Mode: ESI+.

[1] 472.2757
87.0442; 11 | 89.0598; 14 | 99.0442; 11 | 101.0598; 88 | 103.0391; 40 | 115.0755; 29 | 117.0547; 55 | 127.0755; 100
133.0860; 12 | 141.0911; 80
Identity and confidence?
Ion C20H42NO11+, likely [M+NH4]+ of C20H38O11; structure open. Elutes at 5.7 min.
Annotated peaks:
141.0911: C8H13O2+
133.0860: C6H13O3+
127.0755: C7H11O2+
117.0547: C5H9O3+
115.0755: C6H11O2+
103.0391: C4H7O3+
101.0598: C5H9O2+
99.0442: C5H7O2+
89.0598: C4H9O2+
87.0442: C4H7O2+

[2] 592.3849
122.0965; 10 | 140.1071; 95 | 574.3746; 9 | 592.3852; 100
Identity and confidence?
Ion formula C33H54NO8+; adduct and structure open. Elutes at 5.7 min.
Annotated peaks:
592.3852: precursor
574.3746: C33H52NO7+
140.1071: C8H14NO+
122.0965: C8H12N+

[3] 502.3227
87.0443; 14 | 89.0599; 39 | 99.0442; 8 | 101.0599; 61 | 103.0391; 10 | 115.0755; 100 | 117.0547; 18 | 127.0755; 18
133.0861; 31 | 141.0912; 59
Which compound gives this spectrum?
Ion C22H48NO11+, likely [M+NH4]+ of C22H44O11; structure open. Elutes at 5.6 min.
Annotated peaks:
141.0912: C8H13O2+
133.0861: C6H13O3+
127.0755: C7H11O2+
117.0547: C5H9O3+
115.0755: C6H11O2+
103.0391: C4H7O3+
101.0599: C5H9O2+
99.0442: C5H7O2+
89.0599: C4H9O2+
87.0443: C4H7O2+

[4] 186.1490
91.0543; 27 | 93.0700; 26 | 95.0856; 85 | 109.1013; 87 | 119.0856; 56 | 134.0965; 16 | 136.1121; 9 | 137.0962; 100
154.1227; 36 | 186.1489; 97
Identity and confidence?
Ion formula C10H20NO2+; adduct and structure open. Elutes at 5.7 min.
Annotated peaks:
186.1489: precursor
154.1227: C9H16NO+
137.0962: C9H13O+
136.1121: C9H14N+
134.0965: C9H12N+
119.0856: C9H11+
109.1013: C8H13+
95.0856: C7H11+
93.0700: C7H9+
91.0543: C7H7+

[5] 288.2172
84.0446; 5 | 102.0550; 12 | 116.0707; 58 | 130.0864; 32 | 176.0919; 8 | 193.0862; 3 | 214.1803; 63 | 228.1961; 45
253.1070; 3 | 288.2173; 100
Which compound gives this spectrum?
Ion formula C15H30NO4+; adduct and structure open. Elutes at 5.6 min.
Annotated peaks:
288.2173: precursor
228.1961: C13H26NO2+
214.1803: C12H24NO2+
176.0919: C7H14NO4+
130.0864: C6H12NO2+
116.0707: C5H10NO2+
102.0550: C4H8NO2+
84.0446: C4H6NO+

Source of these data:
Source given for the study: Ocean Environmental Samples
Instrument: Q Exactive
Method: Q Exactive
Project: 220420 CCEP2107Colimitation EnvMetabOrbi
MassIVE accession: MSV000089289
